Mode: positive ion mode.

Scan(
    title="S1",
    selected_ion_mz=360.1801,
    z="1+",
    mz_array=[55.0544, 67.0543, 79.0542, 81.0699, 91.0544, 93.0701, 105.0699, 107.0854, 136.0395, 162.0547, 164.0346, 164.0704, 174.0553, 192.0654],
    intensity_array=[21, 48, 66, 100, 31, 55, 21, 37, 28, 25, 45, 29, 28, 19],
    label=["C4H7+", "C5H7+", "C6H7+", "C6H9+", "C7H7+", "C7H9+", "C8H9+", "C8H11+", "C7H6NO2+", "C9H8NO2+", "C8H6NO3+", "C9H10NO2+", "C10H8NO2+", "C10H10NO3+"]
)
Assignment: Ion formula C20H26NO5+; adduct and structure open. Retention 5.9 min.
Ranked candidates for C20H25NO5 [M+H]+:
  CC(Nc1cc(C2C(C)C=CC3CCCCC32)oc(=O)c1C=O)C(=O)O, p=30%
  CC1C=CC2CCCCC2C1C(=O)C1=CC2(O)C(C(=O)O)CCN2C1=O, p=15%
  CC1C=CC2CCCCC2C1C(=O)C1C(=O)N2CCC3C(=O)OC1C32O, p=12%
  CC=CC=CCCCCC=CC(=O)C1C(=O)N2CCC3C(=O)OC1C32O, p=5%
  CC=CC=CCCCCC=CC(=O)C1=CC2(O)C(C(=O)O)CCN2C1=O, p=3%
  not listed, p=35%

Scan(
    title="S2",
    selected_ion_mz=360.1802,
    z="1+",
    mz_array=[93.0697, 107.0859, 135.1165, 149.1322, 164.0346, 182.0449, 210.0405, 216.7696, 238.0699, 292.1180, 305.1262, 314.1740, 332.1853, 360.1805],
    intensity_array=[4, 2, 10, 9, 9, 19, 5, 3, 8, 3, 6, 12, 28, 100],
    label=["C7H9+", "C8H11+", "C10H15+", "C11H17+", "C8H6NO3+", "C8H8NO4+", "C9H8NO5+", "", "C11H12NO5+", "C15H18NO5+ (C5H8 lost)", "C16H19NO5+•", "C19H24NO3+ (CH2O2 lost)", "C19H26NO4+ (CO lost)", "C20H26NO5+ (precursor)"]
)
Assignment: Likely formula C20H25NO5 ([M+H]+, ion C20H26NO5+). Retention 5.9 min.
Ranked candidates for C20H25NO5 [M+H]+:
  CC(Nc1cc(C2C(C)C=CC3CCCCC32)oc(=O)c1C=O)C(=O)O, p=28%
  CC1C=CC2CCCCC2C1C(=O)C1C(=O)N2CCC3C(=O)OC1C32O, p=14%
  CC1C=CC2CCCCC2C1C(=O)C1=CC2(O)C(C(=O)O)CCN2C1=O, p=11%
  not listed, p=47%

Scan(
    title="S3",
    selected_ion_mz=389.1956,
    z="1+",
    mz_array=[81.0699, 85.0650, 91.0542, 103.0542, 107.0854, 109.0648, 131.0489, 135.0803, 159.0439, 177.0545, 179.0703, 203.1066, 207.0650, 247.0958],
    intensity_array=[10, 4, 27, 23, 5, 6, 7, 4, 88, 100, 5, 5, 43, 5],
    label=["C6H9+", "C5H9O+", "C7H7+ benzyl/tropylium", "C8H7+", "C8H11+", "C7H9O+", "C9H7O+", "C9H11O+", "C10H7O2+", "C10H9O3+", "C10H11O3+", "C13H15O2+", "C11H11O4+ from *Cc1c(O)c2c(c(C)c1OC)COC2=O", "C14H15O4+ from *C(C)=CCc1c(O)c2c(c(C)c1OC)COC2=O"]
)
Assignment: [M+H]+ of 10-(4-hydroxy-6-methoxy-7-methyl-3-oxo-1H-2-benzofuran-5-yl)-4,8-dimethyldeca-4,8-dienoic acid (C22H28O6); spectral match. COc1c(C)c2c(c(O)c1CC=C(C)CCC=C(C)CCC(=O)O)C(=O)OC2. Compound class: Lipids and lipid-like molecules / Prenol lipids. Retention 5.9 min.

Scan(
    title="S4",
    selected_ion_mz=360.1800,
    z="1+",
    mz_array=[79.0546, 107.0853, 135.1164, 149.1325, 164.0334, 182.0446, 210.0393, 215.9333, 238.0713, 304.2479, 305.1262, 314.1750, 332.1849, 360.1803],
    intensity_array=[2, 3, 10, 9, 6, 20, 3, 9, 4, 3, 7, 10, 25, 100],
    label=["C6H7+", "C8H11+", "C10H15+", "C11H17+", "C8H6NO3+", "C8H8NO4+", "C9H8NO5+", "", "C11H12NO5+", "", "C16H19NO5+•", "C19H24NO3+ (CH2O2 lost)", "C19H26NO4+ (CO lost)", "C20H26NO5+ (precursor)"]
)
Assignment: Likely formula C20H25NO5 ([M+H]+, ion C20H26NO5+). Retention 6.0 min.
Ranked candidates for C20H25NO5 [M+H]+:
  CC(Nc1cc(C2C(C)C=CC3CCCCC32)oc(=O)c1C=O)C(=O)O, p=28%
  CC1C=CC2CCCCC2C1C(=O)C1C(=O)N2CCC3C(=O)OC1C32O, p=14%
  CC1C=CC2CCCCC2C1C(=O)C1=CC2(O)C(C(=O)O)CCN2C1=O, p=11%
  not listed, p=47%

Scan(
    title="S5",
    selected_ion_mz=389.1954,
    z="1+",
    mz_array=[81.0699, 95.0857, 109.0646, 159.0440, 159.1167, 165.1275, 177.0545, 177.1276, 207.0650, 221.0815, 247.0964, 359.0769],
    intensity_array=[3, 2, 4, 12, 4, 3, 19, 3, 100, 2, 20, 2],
    label=["C6H9+", "C7H11+", "C7H9O+", "C10H7O2+", "C12H15+", "C11H17O+", "C10H9O3+", "C12H17O+", "C11H11O4+ from *Cc1c(O)c2c(c(C)c1OC)COC2=O", "C12H13O4+", "C14H15O4+ from *C(C)=CCc1c(O)c2c(c(C)c1OC)COC2=O", ""]
)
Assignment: C22H28O6, seen as [M+H]+. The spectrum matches 10-(4-hydroxy-6-methoxy-7-methyl-3-oxo-1H-2-benzofuran-5-yl)-4,8-dimethyldeca-4,8-dienoic acid, COc1c(C)c2c(c(O)c1CC=C(C)CCC=C(C)CCC(=O)O)C(=O)OC2 (MSI level 2). (Lipids and lipid-like molecules > Prenol lipids). Retention 6.0 min.

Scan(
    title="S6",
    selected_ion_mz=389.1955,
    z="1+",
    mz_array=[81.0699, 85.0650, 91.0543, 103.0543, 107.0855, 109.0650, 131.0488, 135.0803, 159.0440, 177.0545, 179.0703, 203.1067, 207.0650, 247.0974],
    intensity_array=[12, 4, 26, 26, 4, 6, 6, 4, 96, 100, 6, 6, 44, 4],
    label=["C6H9+", "C5H9O+", "C7H7+ benzyl/tropylium", "C8H7+", "C8H11+", "C7H9O+", "C9H7O+", "C9H11O+", "C10H7O2+", "C10H9O3+", "C10H11O3+", "C13H15O2+", "C11H11O4+ from *Cc1c(O)c2c(c(C)c1OC)COC2=O", ""]
)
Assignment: C22H28O6, seen as [M+H]+. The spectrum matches 10-(4-hydroxy-6-methoxy-7-methyl-3-oxo-1H-2-benzofuran-5-yl)-4,8-dimethyldeca-4,8-dienoic acid, COc1c(C)c2c(c(O)c1CC=C(C)CCC=C(C)CCC(=O)O)C(=O)OC2 (MSI level 2). Belongs to Lipids and lipid-like molecules / Prenol lipids. Retention 6.0 min.

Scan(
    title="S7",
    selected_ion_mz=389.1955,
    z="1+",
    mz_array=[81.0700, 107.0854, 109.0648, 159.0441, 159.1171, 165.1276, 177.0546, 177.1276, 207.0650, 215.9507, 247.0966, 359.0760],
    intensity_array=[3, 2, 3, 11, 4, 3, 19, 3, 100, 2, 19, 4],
    label=["C6H9+", "C8H11+", "C7H9O+", "C10H7O2+", "C12H15+", "C11H17O+", "C10H9O3+", "C12H17O+", "C11H11O4+ from *Cc1c(O)c2c(c(C)c1OC)COC2=O", "", "C14H15O4+ from *C(C)=CCc1c(O)c2c(c(C)c1OC)COC2=O", ""]
)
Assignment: 10-(4-hydroxy-6-methoxy-7-methyl-3-oxo-1H-2-benzofuran-5-yl)-4,8-dimethyldeca-4,8-dienoic acid, C22H28O6, [M+H]+, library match (level 2). SMILES COc1c(C)c2c(c(O)c1CC=C(C)CCC=C(C)CCC(=O)O)C(=O)OC2. Belongs to Lipids and lipid-like molecules > Prenol lipids. Retention 6.0 min.

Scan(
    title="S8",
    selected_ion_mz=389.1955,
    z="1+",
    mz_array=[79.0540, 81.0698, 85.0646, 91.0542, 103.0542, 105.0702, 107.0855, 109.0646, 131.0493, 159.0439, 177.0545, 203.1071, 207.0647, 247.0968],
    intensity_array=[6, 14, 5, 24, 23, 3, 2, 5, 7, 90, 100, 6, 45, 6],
    label=["C6H7+", "C6H9+", "C5H9O+", "C7H7+ benzyl/tropylium", "C8H7+", "C8H9+", "C8H11+", "C7H9O+", "C9H7O+", "C10H7O2+", "C10H9O3+", "C13H15O2+", "C11H11O4+ from *Cc1c(O)c2c(c(C)c1OC)COC2=O", "C14H15O4+ from *C(C)=CCc1c(O)c2c(c(C)c1OC)COC2=O"]
)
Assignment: Neutral formula C22H28O6 ([M+H]+); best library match 10-(4-hydroxy-6-methoxy-7-methyl-3-oxo-1H-2-benzofuran-5-yl)-4,8-dimethyldeca-4,8-dienoic acid, SMILES COc1c(C)c2c(c(O)c1CC=C(C)CCC=C(C)CCC(=O)O)C(=O)OC2. Compound class: Lipids and lipid-like molecules / Prenol lipids. Retention 6.0 min.

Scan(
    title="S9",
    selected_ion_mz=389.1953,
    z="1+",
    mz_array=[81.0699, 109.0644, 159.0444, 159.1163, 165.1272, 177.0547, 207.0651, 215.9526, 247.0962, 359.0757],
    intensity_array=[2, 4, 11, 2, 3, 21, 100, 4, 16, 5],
    label=["C6H9+", "C7H9O+", "C10H7O2+", "C12H15+", "C11H17O+", "C10H9O3+", "C11H11O4+ from *Cc1c(O)c2c(c(C)c1OC)COC2=O", "", "C14H15O4+ from *C(C)=CCc1c(O)c2c(c(C)c1OC)COC2=O", ""]
)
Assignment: Putatively 10-(4-hydroxy-6-methoxy-7-methyl-3-oxo-1H-2-benzofuran-5-yl)-4,8-dimethyldeca-4,8-dienoic acid (C22H28O6, [M+H]+): O=C1OCc2c(C)c(OC)c(CC=C(C)CCC=C(C)CCC(=O)O)c(O)c21. (Lipids and lipid-like molecules / Prenol lipids). Retention 6.0 min.

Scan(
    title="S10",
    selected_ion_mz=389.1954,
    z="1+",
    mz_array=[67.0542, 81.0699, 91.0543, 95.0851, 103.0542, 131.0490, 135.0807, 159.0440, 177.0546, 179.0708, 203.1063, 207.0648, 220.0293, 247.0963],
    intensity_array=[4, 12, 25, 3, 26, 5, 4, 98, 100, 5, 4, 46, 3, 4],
    label=["C5H7+", "C6H9+", "C7H7+ benzyl/tropylium", "C7H11+", "C8H7+", "C9H7O+", "C9H11O+", "C10H7O2+", "C10H9O3+", "C10H11O3+", "C13H15O2+", "C11H11O4+ from *Cc1c(O)c2c(c(C)c1OC)COC2=O", "", "C14H15O4+ from *C(C)=CCc1c(O)c2c(c(C)c1OC)COC2=O"]
)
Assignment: [M+H]+, C22H28O6, COc1c(C)c2c(c(O)c1CC=C(C)CCC=C(C)CCC(=O)O)C(=O)OC2, 10-(4-hydroxy-6-methoxy-7-methyl-3-oxo-1H-2-benzofuran-5-yl)-4,8-dimethyldeca-4,8-dienoic acid [level 2]. Compound class: Prenol lipids. Retention 6.0 min.

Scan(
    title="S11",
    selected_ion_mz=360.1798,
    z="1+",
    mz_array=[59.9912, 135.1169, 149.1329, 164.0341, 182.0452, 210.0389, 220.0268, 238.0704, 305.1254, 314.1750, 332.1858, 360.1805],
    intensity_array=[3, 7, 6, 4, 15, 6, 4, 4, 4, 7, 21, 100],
    label=["", "C10H15+", "C11H17+", "C8H6NO3+", "C8H8NO4+", "C9H8NO5+", "", "C11H12NO5+", "C16H19NO5+•", "C19H24NO3+ (CH2O2 lost)", "C19H26NO4+ (CO lost)", "C20H26NO5+ (precursor)"]
)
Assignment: Likely formula C20H25NO5 ([M+H]+, ion C20H26NO5+). Retention 6.0 min.
Ranked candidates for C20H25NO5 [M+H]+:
  CC(Nc1cc(C2C(C)C=CC3CCCCC32)oc(=O)c1C=O)C(=O)O, p=31%
  CC1C=CC2CCCCC2C1C(=O)C1=CC2(O)C(C(=O)O)CCN2C1=O, p=13%
  CC1C=CC2CCCCC2C1C(=O)C1C(=O)N2CCC3C(=O)OC1C32O, p=9%
  not listed, p=47%

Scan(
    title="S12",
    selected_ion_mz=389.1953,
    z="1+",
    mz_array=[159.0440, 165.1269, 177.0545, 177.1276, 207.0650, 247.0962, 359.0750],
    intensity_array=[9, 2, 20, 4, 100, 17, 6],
    label=["C10H7O2+", "C11H17O+", "C10H9O3+", "C12H17O+", "C11H11O4+ from *Cc1c(O)c2c(c(C)c1OC)COC2=O", "C14H15O4+ from *C(C)=CCc1c(O)c2c(c(C)c1OC)COC2=O", ""]
)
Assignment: Neutral formula C22H28O6 ([M+H]+); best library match 10-(4-hydroxy-6-methoxy-7-methyl-3-oxo-1H-2-benzofuran-5-yl)-4,8-dimethyldeca-4,8-dienoic acid, SMILES COc1c(C)c2c(c(O)c1CC=C(C)CCC=C(C)CCC(=O)O)C(=O)OC2. Belongs to Lipids and lipid-like molecules / Prenol lipids. Retention 6.0 min.

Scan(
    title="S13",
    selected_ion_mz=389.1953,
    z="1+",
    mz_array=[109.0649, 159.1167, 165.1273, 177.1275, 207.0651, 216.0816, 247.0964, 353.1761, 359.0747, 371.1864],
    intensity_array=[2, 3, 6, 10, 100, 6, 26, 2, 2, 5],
    label=["C7H9O+", "C12H15+", "C11H17O+", "C12H17O+", "C11H11O4+ from *Cc1c(O)c2c(c(C)c1OC)COC2=O", "", "C14H15O4+ from *C(C)=CCc1c(O)c2c(c(C)c1OC)COC2=O", "", "", ""]
)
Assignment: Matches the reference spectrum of 10-(4-hydroxy-6-methoxy-7-methyl-3-oxo-1H-2-benzofuran-5-yl)-4,8-dimethyldeca-4,8-dienoic acid. Formula C22H28O6, ion [M+H]+, structure c1(O)c(CC=C(C)CCC=C(C)CCC(=O)O)c(OC)c(C)c2c1C(=O)OC2. (Prenol lipids). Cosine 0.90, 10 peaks. Retention 6.0 min.

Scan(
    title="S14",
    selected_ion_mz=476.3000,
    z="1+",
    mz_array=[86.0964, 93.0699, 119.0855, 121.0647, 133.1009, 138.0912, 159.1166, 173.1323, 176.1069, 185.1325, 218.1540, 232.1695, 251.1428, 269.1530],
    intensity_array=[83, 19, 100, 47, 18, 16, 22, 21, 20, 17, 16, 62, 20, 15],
    label=["C5H12N+", "C7H9+", "C9H11+", "C8H9O+", "C10H13+", "C8H12NO+", "C12H15+", "C13H17+", "C11H14NO+", "C14H17+", "C14H20NO+", "C15H22NO+", "", ""]
)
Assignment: Level 3: C27H41NO6 | [M+H]+ | CC1=CC2C=C(C)C(C)C3C(CC(C)C)NC(=O)C23OC(=O)CC2OC(C)(C)OC2C(O)CC1 or isomer. Belongs to Phenylpropanoids and polyketides / Macrolides and analogues. Retention 6.1 min.

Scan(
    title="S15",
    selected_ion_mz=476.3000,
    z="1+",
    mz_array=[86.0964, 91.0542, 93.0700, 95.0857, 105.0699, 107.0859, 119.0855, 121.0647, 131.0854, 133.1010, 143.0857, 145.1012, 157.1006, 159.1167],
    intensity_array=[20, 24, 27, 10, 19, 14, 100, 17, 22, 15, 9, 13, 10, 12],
    label=["C5H12N+", "C7H7+", "C7H9+", "C7H11+", "C8H9+", "C8H11+", "C9H11+", "C8H9O+", "C10H11+", "C10H13+", "C11H11+", "C11H13+", "C12H13+", "C12H15+"]
)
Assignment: C27H41NO6, [M+H]+, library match (level 2). SMILES C1CC(O)C2OC(C)(C)OC2CC(=O)OC23C(=O)NC(CC(C)C)C2C(C)C(C)=CC3C=C1C. Compound class: Macrolides and analogues. Retention 6.1 min.

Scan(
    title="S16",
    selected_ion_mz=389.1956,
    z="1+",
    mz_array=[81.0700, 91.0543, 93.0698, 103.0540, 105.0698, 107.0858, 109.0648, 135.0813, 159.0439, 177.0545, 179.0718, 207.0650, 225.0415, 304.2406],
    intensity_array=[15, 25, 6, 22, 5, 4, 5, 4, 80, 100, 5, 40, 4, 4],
    label=["C6H9+", "C7H7+ benzyl/tropylium", "C7H9+", "C8H7+", "C8H9+", "C8H11+", "C7H9O+", "C9H11O+", "C10H7O2+", "C10H9O3+", "", "C11H11O4+ from *Cc1c(O)c2c(c(C)c1OC)COC2=O", "", ""]
)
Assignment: Neutral formula C22H28O6 ([M+H]+); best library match 10-(4-hydroxy-6-methoxy-7-methyl-3-oxo-1H-2-benzofuran-5-yl)-4,8-dimethyldeca-4,8-dienoic acid, SMILES COc1c(C)c2c(c(O)c1CC=C(C)CCC=C(C)CCC(=O)O)C(=O)OC2. Class: Prenol lipids. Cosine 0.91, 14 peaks. Retention 6.1 min.

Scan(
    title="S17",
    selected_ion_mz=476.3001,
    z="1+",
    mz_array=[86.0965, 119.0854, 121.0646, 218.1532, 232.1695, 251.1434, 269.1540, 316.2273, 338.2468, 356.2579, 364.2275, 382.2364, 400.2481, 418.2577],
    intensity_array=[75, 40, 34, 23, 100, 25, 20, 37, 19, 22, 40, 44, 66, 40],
    label=["C5H12N+", "C9H11+", "C8H9O+", "C14H20NO+", "C15H22NO+", "C18H19O+", "C18H21O2+", "C20H30NO2+", "C23H32NO+", "C23H34NO2+", "C24H30NO2+", "C24H32NO3+ (C3H10O3 lost)", "C24H34NO4+ (C3H8O2 lost)", "C24H36NO5+ (C3H6O lost)"]
)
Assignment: C27H41NO6, [M+H]+, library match (level 2). SMILES CC1=CC2C=C(C)C(C)C3C(CC(C)C)NC(=O)C23OC(=O)CC2OC(C)(C)OC2C(O)CC1. Compound class: Macrolides and analogues. Retention 6.1 min.

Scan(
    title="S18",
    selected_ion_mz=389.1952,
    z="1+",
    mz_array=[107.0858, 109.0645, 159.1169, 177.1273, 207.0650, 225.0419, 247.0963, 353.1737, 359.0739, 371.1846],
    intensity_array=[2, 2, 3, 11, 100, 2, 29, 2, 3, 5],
    label=["C8H11+", "C7H9O+", "C12H15+", "C12H17O+", "C11H11O4+ from *Cc1c(O)c2c(c(C)c1OC)COC2=O", "", "C14H15O4+ from *C(C)=CCc1c(O)c2c(c(C)c1OC)COC2=O", "C22H25O4+ (2 H2O lost)", "", "C22H27O5+ (H2O lost)"]
)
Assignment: 10-(4-hydroxy-6-methoxy-7-methyl-3-oxo-1H-2-benzofuran-5-yl)-4,8-dimethyldeca-4,8-dienoic acid, C22H28O6, [M+H]+, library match (level 2). SMILES COc1c(C)c2c(c(O)c1CC=C(C)CCC=C(C)CCC(=O)O)C(=O)OC2. (Prenol lipids). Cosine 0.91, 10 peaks. Retention 6.1 min.

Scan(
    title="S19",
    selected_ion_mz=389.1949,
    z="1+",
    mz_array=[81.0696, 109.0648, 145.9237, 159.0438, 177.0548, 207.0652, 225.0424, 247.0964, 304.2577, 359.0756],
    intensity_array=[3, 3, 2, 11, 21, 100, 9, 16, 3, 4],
    label=["C6H9+", "C7H9O+", "", "C10H7O2+", "C10H9O3+", "C11H11O4+", "", "C14H15O4+", "", ""]
)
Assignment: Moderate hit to 10-(4-hydroxy-6-methoxy-7-methyl-3-oxo-1H-2-benzofuran-5-yl)-4,8-dimethyldeca-4,8-dienoic acid, COc1c(C)c2c(c(O)c1CC=C(C)CCC=C(C)CCC(=O)O)C(=O)OC2; C22H28O6 as [M+H]+. The formula is firmer than the structure. Class: Lipids and lipid-like molecules / Prenol lipids. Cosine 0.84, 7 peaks. Retention 6.1 min.

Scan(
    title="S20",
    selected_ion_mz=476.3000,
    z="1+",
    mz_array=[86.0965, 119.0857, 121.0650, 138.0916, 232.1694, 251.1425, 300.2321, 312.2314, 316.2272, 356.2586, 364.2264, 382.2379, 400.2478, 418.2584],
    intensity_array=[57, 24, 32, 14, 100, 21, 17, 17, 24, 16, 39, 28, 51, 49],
    label=["C5H12N+", "C9H11+", "C8H9O+", "C8H12NO+", "C15H22NO+", "C18H19O+", "C20H30NO+", "C21H30NO+", "C20H30NO2+", "C23H34NO2+", "C24H30NO2+", "C24H32NO3+ (C3H10O3 lost)", "C24H34NO4+ (C3H8O2 lost)", "C24H36NO5+ (C3H6O lost)"]
)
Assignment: Level 2: C27H41NO6 | [M+H]+ | CC1=CC2C=C(C)C(C)C3C(CC(C)C)NC(=O)C23OC(=O)CC2OC(C)(C)OC2C(O)CC1. Class: Phenylpropanoids and polyketides > Macrolides and analogues. Retention 6.1 min.

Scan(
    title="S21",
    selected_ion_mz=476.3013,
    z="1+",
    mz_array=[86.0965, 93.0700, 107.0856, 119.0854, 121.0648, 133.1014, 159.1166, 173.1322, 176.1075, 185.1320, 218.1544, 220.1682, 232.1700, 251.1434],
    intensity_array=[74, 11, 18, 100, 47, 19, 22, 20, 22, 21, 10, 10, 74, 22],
    label=["C5H12N+", "C7H9+", "C8H11+", "C9H11+", "C8H9O+", "C10H13+", "C12H15+", "C13H17+", "C11H14NO+", "C14H17+", "C14H20NO+", "", "C15H22NO+", ""]
)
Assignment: [M+H]+ of C27H41NO6; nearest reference CC1=CC2C=C(C)C(C)C3C(CC(C)C)NC(=O)C23OC(=O)CC2OC(C)(C)OC2C(O)CC1, or a close isomer. (Phenylpropanoids and polyketides > Macrolides and analogues). Retention 6.1 min.

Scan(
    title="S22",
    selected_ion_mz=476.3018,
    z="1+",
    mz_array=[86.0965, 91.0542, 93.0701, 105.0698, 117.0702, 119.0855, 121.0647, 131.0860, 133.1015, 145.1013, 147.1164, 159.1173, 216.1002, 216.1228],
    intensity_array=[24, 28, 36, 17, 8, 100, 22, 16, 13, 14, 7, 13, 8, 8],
    label=["C5H12N+", "C7H7+", "C7H9+", "C8H9+", "C9H9+", "C9H11+", "C8H9O+", "C10H11+", "C10H13+", "C11H13+", "C11H15+", "C12H15+", "", ""]
)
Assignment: [M+H]+ of C27H41NO6; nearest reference CC1=CC2C=C(C)C(C)C3C(CC(C)C)NC(=O)C23OC(=O)CC2OC(C)(C)OC2C(O)CC1, or a close isomer. Compound class: Macrolides and analogues. Retention 6.1 min.

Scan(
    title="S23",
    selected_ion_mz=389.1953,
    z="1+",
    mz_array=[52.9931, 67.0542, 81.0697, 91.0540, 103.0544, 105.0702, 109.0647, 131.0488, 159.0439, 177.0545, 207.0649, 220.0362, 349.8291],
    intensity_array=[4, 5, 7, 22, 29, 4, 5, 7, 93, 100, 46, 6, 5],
    label=["", "C5H7+", "C6H9+", "C7H7+ benzyl/tropylium", "C8H7+", "C8H9+", "C7H9O+", "C9H7O+", "C10H7O2+", "C10H9O3+", "C11H11O4+ from *Cc1c(O)c2c(c(C)c1OC)COC2=O", "", ""]
)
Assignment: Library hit: 10-(4-hydroxy-6-methoxy-7-methyl-3-oxo-1H-2-benzofuran-5-yl)-4,8-dimethyldeca-4,8-dienoic acid; C22H28O6; [M+H]+; COc1c(C)c2c(c(O)c1CC=C(C)CCC=C(C)CCC(=O)O)C(=O)OC2. Class: Lipids and lipid-like molecules / Prenol lipids. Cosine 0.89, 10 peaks. Retention 6.1 min.

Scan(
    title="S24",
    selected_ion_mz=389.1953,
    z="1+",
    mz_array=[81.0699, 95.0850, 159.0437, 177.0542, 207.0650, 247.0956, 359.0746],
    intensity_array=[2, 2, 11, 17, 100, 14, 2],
    label=["C6H9+", "C7H11+", "C10H7O2+", "C10H9O3+", "C11H11O4+ from *Cc1c(O)c2c(c(C)c1OC)COC2=O", "C14H15O4+ from *C(C)=CCc1c(O)c2c(c(C)c1OC)COC2=O", ""]
)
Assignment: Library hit: 10-(4-hydroxy-6-methoxy-7-methyl-3-oxo-1H-2-benzofuran-5-yl)-4,8-dimethyldeca-4,8-dienoic acid; C22H28O6; [M+H]+; COc1c(C)c2c(c(O)c1CC=C(C)CCC=C(C)CCC(=O)O)C(=O)OC2. Compound class: Lipids and lipid-like molecules > Prenol lipids. Retention 6.1 min.

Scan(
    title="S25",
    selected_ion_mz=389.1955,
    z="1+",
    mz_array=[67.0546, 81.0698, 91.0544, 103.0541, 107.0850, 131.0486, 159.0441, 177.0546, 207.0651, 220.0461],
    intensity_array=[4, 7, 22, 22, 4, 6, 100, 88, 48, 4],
    label=["C5H7+", "C6H9+", "C7H7+ benzyl/tropylium", "C8H7+", "C8H11+", "C9H7O+", "C10H7O2+", "C10H9O3+", "C11H11O4+ from *Cc1c(O)c2c(c(C)c1OC)COC2=O", ""]
)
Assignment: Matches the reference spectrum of 10-(4-hydroxy-6-methoxy-7-methyl-3-oxo-1H-2-benzofuran-5-yl)-4,8-dimethyldeca-4,8-dienoic acid. Formula C22H28O6, ion [M+H]+, structure COc1c(C)c2c(c(O)c1CC=C(C)CCC=C(C)CCC(=O)O)C(=O)OC2. Compound class: Prenol lipids. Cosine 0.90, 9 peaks. Retention 6.1 min.

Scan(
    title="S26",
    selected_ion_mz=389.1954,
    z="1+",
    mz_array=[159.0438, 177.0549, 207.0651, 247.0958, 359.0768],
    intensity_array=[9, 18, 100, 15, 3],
    label=["C10H7O2+", "C10H9O3+", "C11H11O4+ from *Cc1c(O)c2c(c(C)c1OC)COC2=O", "C14H15O4+ from *C(C)=CCc1c(O)c2c(c(C)c1OC)COC2=O", ""]
)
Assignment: Neutral formula C22H28O6 ([M+H]+); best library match 10-(4-hydroxy-6-methoxy-7-methyl-3-oxo-1H-2-benzofuran-5-yl)-4,8-dimethyldeca-4,8-dienoic acid, SMILES COc1c(C)c2c(c(O)c1CC=C(C)CCC=C(C)CCC(=O)O)C(=O)OC2. Belongs to Lipids and lipid-like molecules / Prenol lipids. Retention 6.1 min.

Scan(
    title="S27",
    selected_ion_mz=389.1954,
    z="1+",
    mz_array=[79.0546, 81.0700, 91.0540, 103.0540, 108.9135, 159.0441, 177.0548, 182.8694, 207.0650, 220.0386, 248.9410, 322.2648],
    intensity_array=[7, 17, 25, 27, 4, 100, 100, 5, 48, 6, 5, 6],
    label=["C6H7+", "C6H9+", "C7H7+ benzyl/tropylium", "C8H7+", "", "C10H7O2+", "C10H9O3+", "", "C11H11O4+ from *Cc1c(O)c2c(c(C)c1OC)COC2=O", "", "", ""]
)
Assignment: C22H28O6, seen as [M+H]+. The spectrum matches 10-(4-hydroxy-6-methoxy-7-methyl-3-oxo-1H-2-benzofuran-5-yl)-4,8-dimethyldeca-4,8-dienoic acid, COc1c(C)c2c(c(O)c1CC=C(C)CCC=C(C)CCC(=O)O)C(=O)OC2 (MSI level 2). Compound class: Lipids and lipid-like molecules / Prenol lipids. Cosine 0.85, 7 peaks. Retention 6.2 min.

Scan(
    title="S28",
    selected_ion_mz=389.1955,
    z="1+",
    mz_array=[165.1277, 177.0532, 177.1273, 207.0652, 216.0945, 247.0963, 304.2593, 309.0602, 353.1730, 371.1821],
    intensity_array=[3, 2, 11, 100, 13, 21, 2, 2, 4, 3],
    label=["C11H17O+", "", "C12H17O+", "C11H11O4+", "", "C14H15O4+", "", "", "", ""]
)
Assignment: Level 3: C22H28O6 | [M+H]+ | 10-(4-hydroxy-6-methoxy-7-methyl-3-oxo-1H-2-benzofuran-5-yl)-4,8-dimethyldeca-4,8-dienoic acid or isomer | COc1c(C)c2c(c(O)c1CC=C(C)CCC=C(C)CCC(=O)O)C(=O)OC2. Compound class: Lipids and lipid-like molecules / Prenol lipids. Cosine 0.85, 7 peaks. Retention 6.2 min.

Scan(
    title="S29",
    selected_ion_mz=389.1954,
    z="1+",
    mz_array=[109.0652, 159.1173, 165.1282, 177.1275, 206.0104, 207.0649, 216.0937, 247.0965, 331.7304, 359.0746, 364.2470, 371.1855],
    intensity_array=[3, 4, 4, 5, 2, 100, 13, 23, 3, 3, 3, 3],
    label=["C7H9O+", "C12H15+", "C11H17O+", "C12H17O+", "", "C11H11O4+", "", "C14H15O4+", "", "", "", "C22H27O5+ (H2O lost)"]
)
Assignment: Level 3: C22H28O6 | [M+H]+ | 10-(4-hydroxy-6-methoxy-7-methyl-3-oxo-1H-2-benzofuran-5-yl)-4,8-dimethyldeca-4,8-dienoic acid or isomer | c1(OC)c(C)c2c(c(O)c1CC=C(C)CCC=C(C)CCC(=O)O)C(=O)OC2. Belongs to Prenol lipids. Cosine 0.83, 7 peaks. Retention 6.2 min.

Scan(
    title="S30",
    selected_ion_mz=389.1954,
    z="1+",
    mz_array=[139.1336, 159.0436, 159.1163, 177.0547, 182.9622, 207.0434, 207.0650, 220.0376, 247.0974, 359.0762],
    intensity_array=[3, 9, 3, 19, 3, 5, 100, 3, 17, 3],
    label=["", "C10H7O2+", "C12H15+", "C10H9O3+", "", "", "C11H11O4+", "", "", ""]
)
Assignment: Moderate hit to 10-(4-hydroxy-6-methoxy-7-methyl-3-oxo-1H-2-benzofuran-5-yl)-4,8-dimethyldeca-4,8-dienoic acid, COc1c(C)c2c(c(O)c1CC=C(C)CCC=C(C)CCC(=O)O)C(=O)OC2; C22H28O6 as [M+H]+. The formula is firmer than the structure. Class: Lipids and lipid-like molecules > Prenol lipids. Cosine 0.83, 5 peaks. Retention 6.2 min.

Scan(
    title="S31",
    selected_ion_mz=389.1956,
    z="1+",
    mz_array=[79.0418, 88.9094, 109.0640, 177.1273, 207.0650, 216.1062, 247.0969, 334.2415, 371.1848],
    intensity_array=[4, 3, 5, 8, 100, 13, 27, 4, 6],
    label=["", "", "C7H9O+", "C12H17O+", "C11H11O4+", "", "C14H15O4+", "", "C22H27O5+ (H2O lost)"]
)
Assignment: Formula C22H28O6, ion [M+H]+. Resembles 10-(4-hydroxy-6-methoxy-7-methyl-3-oxo-1H-2-benzofuran-5-yl)-4,8-dimethyldeca-4,8-dienoic acid (C(C)(=CCCC(C)=CCc1c(O)c2c(c(C)c1OC)COC2=O)CCC(=O)O) but not peak for peak; possibly an isomer. Belongs to Lipids and lipid-like molecules > Prenol lipids. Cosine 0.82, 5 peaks. Retention 6.2 min.

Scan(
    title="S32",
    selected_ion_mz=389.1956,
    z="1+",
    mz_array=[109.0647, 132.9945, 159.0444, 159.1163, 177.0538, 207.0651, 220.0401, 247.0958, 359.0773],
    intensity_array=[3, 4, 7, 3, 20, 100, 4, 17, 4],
    label=["C7H9O+", "", "C10H7O2+", "C12H15+", "C10H9O3+", "C11H11O4+ from *Cc1c(O)c2c(c(C)c1OC)COC2=O", "", "C14H15O4+ from *C(C)=CCc1c(O)c2c(c(C)c1OC)COC2=O", ""]
)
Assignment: Level 2: 10-(4-hydroxy-6-methoxy-7-methyl-3-oxo-1H-2-benzofuran-5-yl)-4,8-dimethyldeca-4,8-dienoic acid | C22H28O6 | [M+H]+ | COc1c(C)c2c(c(O)c1CC=C(C)CCC=C(C)CCC(=O)O)C(=O)OC2. Class: Prenol lipids. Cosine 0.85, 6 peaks. Retention 6.2 min.

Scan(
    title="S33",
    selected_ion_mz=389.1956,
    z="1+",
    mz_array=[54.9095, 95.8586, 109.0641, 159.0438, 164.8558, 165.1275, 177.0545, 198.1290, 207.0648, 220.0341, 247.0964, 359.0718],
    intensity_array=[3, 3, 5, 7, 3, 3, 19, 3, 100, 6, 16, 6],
    label=["", "", "C7H9O+", "C10H7O2+", "", "C11H17O+", "C10H9O3+", "", "C11H11O4+", "", "C14H15O4+", ""]
)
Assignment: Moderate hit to 10-(4-hydroxy-6-methoxy-7-methyl-3-oxo-1H-2-benzofuran-5-yl)-4,8-dimethyldeca-4,8-dienoic acid, Oc1c(CC=C(C)CCC=C(C)CCC(=O)O)c(OC)c(C)c2c1C(=O)OC2; C22H28O6 as [M+H]+. The formula is firmer than the structure. Compound class: Lipids and lipid-like molecules > Prenol lipids. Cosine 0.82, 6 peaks. Retention 6.2 min.

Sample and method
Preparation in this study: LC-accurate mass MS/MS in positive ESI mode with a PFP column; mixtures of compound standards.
Method: positive ESI, PFP column
Material: mixture of reference compounds (metabolites and exposome chemicals)
Run type: standard
Title: 2022 CASMI Contest - Raw Data
Repository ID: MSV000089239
